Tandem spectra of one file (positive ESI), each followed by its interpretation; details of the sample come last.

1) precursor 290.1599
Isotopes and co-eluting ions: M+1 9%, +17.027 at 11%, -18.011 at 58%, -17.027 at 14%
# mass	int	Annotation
169.086	100	C9H13O3+
227.128	26	C12H19O4+ (loss of CH5NO2)
185.119	24
127.075	18	C7H11O2+
51.019	18
83.085	16	C6H11+
Assignment: C13H24NO6+; most likely C13H20O6 as [M+NH4]+. No structure assigned. Elutes at 4.7 min. Energy setting: 30.

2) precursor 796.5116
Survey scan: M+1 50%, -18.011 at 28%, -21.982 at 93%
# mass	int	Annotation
184.073	100	C5H15NO4P+
86.097	7	C5H12N+
613.451	6
102.091	5	C5H12NO+
796.506	5	C43H75NO10P+ precursor
Assignment: The ion is C43H75NO10P+. Likely class: Glycerophospholipids. Elutes at 4.5 min. Energy setting: 30.
Chance of each structure for C43H75NO10P [M]+: CCCc1cc(C)c(CCCCCCCCC(=O)OCC(COP(=O)(O)OCC[N+](C)(C)C)OC(=O)CCCCCCCCc2oc(CCC)c(C)c2C)o1 (in silico) 6%; CCCc1cc(C)c(CCCCCCCCC(=O)OC(COC(=O)CCCCCCCCc2oc(CCC)c(C)c2C)COP(=O)(O)OCC[N+](C)(C)C)o1 (in silico) 5%; not listed 89%

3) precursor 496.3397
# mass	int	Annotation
89.060	100
133.086	85
355.322	79
88.112	50	C5H14N+
129.969	38	C3HNO3P+
105.139	34
114.024	31
Assignment: The ion is C24H51NO7P+. Likely class: Glycerophospholipids. Elutes at 4.5 min. Energy setting: 30.

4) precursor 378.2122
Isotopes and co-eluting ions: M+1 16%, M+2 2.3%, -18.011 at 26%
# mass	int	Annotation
99.044	100	C5H7O2+
97.065	100	C6H9O+
57.033	53	C3H5O+
115.075	51	C6H11O2+
101.059	48	C5H9O2+
74.096	47
113.059	46	C6H9O2+
98.000	43	C4H2O3+•
123.080	42	C8H11O+
88.112	36
111.080	35	C7H11O+
59.049	34	C3H7O+
71.049	34	C4H7O+
55.054	34	C4H7+
59.060	33
85.065	31	C5H9O+
141.091	30	C8H13O2+
95.085	27	C7H11+
Assignment: Tentative composition C17H32NO8+. Elutes at 4.7 min. Energy setting: 30.

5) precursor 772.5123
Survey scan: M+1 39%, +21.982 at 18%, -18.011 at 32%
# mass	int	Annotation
184.073	100	C5H15NO4P+
185.078	4
Assignment: Lipid PS 35:3 (C41H74NO10P, [M+H]+); chains and positions are not fixed. Elutes at 4.6 min. Energy setting: 30.

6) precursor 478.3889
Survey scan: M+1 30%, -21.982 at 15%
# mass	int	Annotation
88.112	100	C5H14N+
97.065	8	C6H9O+
123.081	7	C8H11O+
101.060	7	C5H9O2+
Assignment: The ion is C29H52NO4+. Likely class: Steroids and steroid derivatives. Elutes at 4.7 min. Energy setting: 30.

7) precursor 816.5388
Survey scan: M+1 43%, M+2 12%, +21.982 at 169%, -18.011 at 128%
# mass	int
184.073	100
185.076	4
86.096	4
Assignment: Not annotated. Elutes at 4.4 min. Energy setting: 30.

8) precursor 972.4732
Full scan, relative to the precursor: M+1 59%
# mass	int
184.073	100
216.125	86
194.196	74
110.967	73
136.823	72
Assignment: Not annotated. Elutes at 4.7 min. Energy setting: 30.

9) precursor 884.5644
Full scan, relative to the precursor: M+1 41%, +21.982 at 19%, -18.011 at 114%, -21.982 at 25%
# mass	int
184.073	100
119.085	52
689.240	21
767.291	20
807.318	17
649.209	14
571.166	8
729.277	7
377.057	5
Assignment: Not annotated. Elutes at 4.6 min. Energy setting: 30.

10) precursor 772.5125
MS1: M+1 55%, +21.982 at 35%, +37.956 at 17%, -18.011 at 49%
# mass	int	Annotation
184.073	100	C5H15NO4P+
772.501	4
Assignment: Lipid PS 35:3 (C41H74NO10P, [M+H]+); chains and positions are not fixed. Elutes at 4.5 min. Energy setting: 30.

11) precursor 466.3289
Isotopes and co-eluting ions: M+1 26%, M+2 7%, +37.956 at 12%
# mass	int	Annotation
294.315	100	C20H40N+
312.326	40	C20H42NO+
466.329	27	C23H49NO6P+ precursor
448.318	19	C23H47NO5P+ (loss of H2O)
392.292	9	C20H43NO4P+ (loss of C3H6O2)
155.011	5	C3H8O5P+
Assignment: C23H49NO6P+; most likely C23H48NO6P as [M+H]+. No structure assigned. Likely class: Glycerophospholipids. Elutes at 4.5 min. Energy setting: 30.

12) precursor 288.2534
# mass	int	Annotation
106.086	100	C4H12NO2+
88.076	40	C4H10NO+
227.201	26	C14H27O2+ (loss of C2H7NO)
123.103	18
108.902	18
202.056	17
99.043	16	C5H7O2+
Assignment: Lauryl diethanolamide, CCCCCCCCCCCC(=O)N(CCO)CCO or a close isomer (C16H33NO3, [M+H]+). Likely class: Fatty Acyls. Elutes at 4.7 min. Energy setting: 30.
Chance of each structure for C16H33NO3 [M+H]+: Lauryl diethanolamide, CCCCCCCCCCCC(=O)N(CCO)CCO 15%; not listed 85%

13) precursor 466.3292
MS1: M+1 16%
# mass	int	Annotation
294.315	100	C20H40N+
312.326	33	C20H42NO+
466.326	26	C23H49NO6P+ precursor
89.060	18
448.314	15
88.112	13	C5H14N+
299.806	10
92.077	10
146.165	10
Assignment: C23H49NO6P+; most likely C23H48NO6P as [M+H]+. No structure assigned. Likely class: Glycerophospholipids. Elutes at 4.6 min. Energy setting: 30.

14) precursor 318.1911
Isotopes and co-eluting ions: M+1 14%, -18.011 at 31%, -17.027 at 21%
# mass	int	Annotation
99.044	100	C5H7O2+
113.060	43	C6H9O2+
97.065	41	C6H9O+
115.076	39	C6H11O2+
101.059	31	C5H9O2+
157.086	24	C8H13O3+
Assignment: C15H28NO6+; most likely C15H24O6 as [M+NH4]+. No structure assigned. Elutes at 4.5 min. Energy setting: 30.

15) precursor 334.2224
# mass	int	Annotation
97.065	100	C6H9O+
101.059	98	C5H9O2+
113.060	59	C6H9O2+
131.070	53	C6H11O3+
115.075	45	C6H11O2+
141.851	43
299.885	36
309.344	32
Assignment: The ion is C16H32NO6+. Elutes at 4.6 min. Energy setting: 30.

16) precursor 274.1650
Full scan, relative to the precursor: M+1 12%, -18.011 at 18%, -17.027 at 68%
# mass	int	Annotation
193.122	100	C12H17O2+ (loss of CH7NO3)
239.129	76
221.117	69	C13H17O3+ (loss of 2 H2O + NH3)
111.081	56	C7H11O+
96.130	47
181.023	47
Assignment: C13H24NO5+; most likely C13H20O5 as [M+NH4]+. No structure assigned. Elutes at 4.5 min. Energy setting: 30.

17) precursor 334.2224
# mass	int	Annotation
97.065	100	C6H9O+
113.060	55	C6H9O2+
101.059	49	C5H9O2+
131.071	44	C6H11O3+
124.836	30
115.075	28	C6H11O2+
Assignment: The ion is C16H32NO6+. Elutes at 4.5 min. Energy setting: 30.

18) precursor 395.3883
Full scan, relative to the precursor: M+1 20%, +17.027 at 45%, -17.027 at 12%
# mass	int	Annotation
83.085	100	C6H11+
95.086	82	C7H11+
111.117	80	C8H15+
69.070	79	C5H9+
97.101	76	C7H13+
137.133	59	C10H17+
211.802	57
151.149	53	C11H19+
123.117	50	C9H15+
241.127	50
Assignment: The ion is C26H51O2+. Elutes at 4.7 min. Energy setting: 30.

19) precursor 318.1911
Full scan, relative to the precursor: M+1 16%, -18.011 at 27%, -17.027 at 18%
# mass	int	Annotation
97.065	100	C6H9O+
99.044	87	C5H7O2+
115.075	66	C6H11O2+
123.081	39	C8H11O+
101.060	33	C5H9O2+
103.089	31
Assignment: C15H28NO6+; most likely C15H24O6 as [M+NH4]+. No structure assigned. Elutes at 4.6 min. Energy setting: 30.

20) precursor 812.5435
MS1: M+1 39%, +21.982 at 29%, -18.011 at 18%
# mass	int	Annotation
184.073	100	C5H15NO4P+
Assignment: The ion is C44H79NO10P+. Likely class: Glycerophospholipids. Elutes at 4.6 min. Energy setting: 30.

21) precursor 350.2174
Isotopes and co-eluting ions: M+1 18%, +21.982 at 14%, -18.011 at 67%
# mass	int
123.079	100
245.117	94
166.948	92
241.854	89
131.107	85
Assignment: No annotation. Elutes at 4.6 min. Energy setting: 30.

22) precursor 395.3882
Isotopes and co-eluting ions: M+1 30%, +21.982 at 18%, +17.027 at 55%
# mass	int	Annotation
69.070	100	C5H9+
109.101	99	C8H13+
111.117	76	C8H15+
83.085	75	C6H11+
97.101	59	C7H13+
151.150	52
375.975	46
123.116	44	C9H15+
153.971	42
Assignment: The ion is C26H51O2+. Elutes at 4.6 min. Energy setting: 30.

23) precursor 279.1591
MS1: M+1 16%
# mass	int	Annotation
149.023	100	C8H5O3+
Assignment: The ion is C16H23O4+. Likely class: Benzene and substituted derivatives. Elutes at 4.5 min. Energy setting: 30.
Chance of each structure for C16H22O4 [M+H]+: Dibutyl phthalate, CCCCOC(=O)c1ccccc1C(=O)OCCCC 26%; Diisobutyl phthalate, CC(C)COC(=O)c1ccccc1C(=O)OCC(C)C 9%; Octyl hydrogen phthalate, CCCCCCCCOC(=O)c1ccccc1C(=O)O 8%; 2-(2-methylheptoxycarbonyl)benzoic acid, CCCCCC(C)COC(=O)c1ccccc1C(=O)O 3%; not listed 54%

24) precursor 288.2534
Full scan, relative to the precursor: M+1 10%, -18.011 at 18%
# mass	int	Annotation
106.086	100	C4H12NO2+
88.076	34	C4H10NO+
227.202	17
267.835	15
Assignment: Lauryl diethanolamide, CCCCCCCCCCCC(=O)N(CCO)CCO or a close isomer (C16H33NO3, [M+H]+). Likely class: Fatty Acyls. Elutes at 4.5 min. Energy setting: 30.
Chance of each structure for C16H33NO3 [M+H]+: Lauryl diethanolamide, CCCCCCCCCCCC(=O)N(CCO)CCO 16%; not listed 84%

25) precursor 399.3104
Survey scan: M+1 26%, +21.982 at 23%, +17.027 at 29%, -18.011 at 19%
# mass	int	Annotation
157.049	100	C7H9O4+
111.044	55	C6H7O2+
71.085	16	C5H11+
399.306	14	C23H43O5+ precursor
59.060	13
88.112	13
57.070	10	C4H9+
102.127	8
175.060	7	C7H11O5+
123.080	7	C8H11O+
355.227	6
123.041	6
267.121	5
353.361	5
97.065	4	C6H9O+
123.117	4	C9H15+
Assignment: C23H43O5+; most likely C23H42O5 as [M+H]+. No structure assigned. Likely class: Fatty Acyls. Elutes at 4.5 min. Energy setting: 30.

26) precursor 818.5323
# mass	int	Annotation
184.073	100	C5H15NO4P+
86.096	5	C5H12N+
Assignment: Lipid PC 38:8;O (C46H76NO9P, [M+H]+); chains and positions are not fixed. Elutes at 4.7 min. Energy setting: 30.

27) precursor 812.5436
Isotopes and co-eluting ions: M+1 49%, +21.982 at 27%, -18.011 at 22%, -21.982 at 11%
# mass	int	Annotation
184.073	100	C5H15NO4P+
Assignment: The ion is C44H79NO10P+. Likely class: Glycerophospholipids. Elutes at 4.7 min. Energy setting: 30.

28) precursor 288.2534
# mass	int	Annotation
106.086	100	C4H12NO2+
88.076	39	C4H10NO+
227.200	19	C14H27O2+ (loss of C2H7NO)
99.044	18	C5H7O2+
175.009	16
Assignment: Lauryl diethanolamide, CCCCCCCCCCCC(=O)N(CCO)CCO or a close isomer (C16H33NO3, [M+H]+). Likely class: Fatty Acyls. Elutes at 4.6 min. Energy setting: 30.
Chance of each structure for C16H33NO3 [M+H]+: Lauryl diethanolamide, CCCCCCCCCCCC(=O)N(CCO)CCO 16%; not listed 84%

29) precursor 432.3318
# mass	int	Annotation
88.112	100
159.065	76	C7H11O4+
355.284	46	C21H39O4+ (loss of C2H7NO2)
59.060	29
391.058	22
203.951	18
Assignment: The ion is C23H46NO6+. Elutes at 4.6 min. Energy setting: 30.

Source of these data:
Organism or sample type: Caenorhabditis elegans
Acquired on: Thermo Orbitrap ID-X Tribrid
This injection: method: positive mode lipidomics, C18; medium: NGM plates with OP50, 51 mM NaCl; material: whole worms (day 1 adults); time: day 1 adult; genotype: osm-8(dr170) mutant; chromatography: Reversed phase; Thermo Accucore Vanquish C18+ UHPLC (100 x 2.1mm, 1.5um)
Study: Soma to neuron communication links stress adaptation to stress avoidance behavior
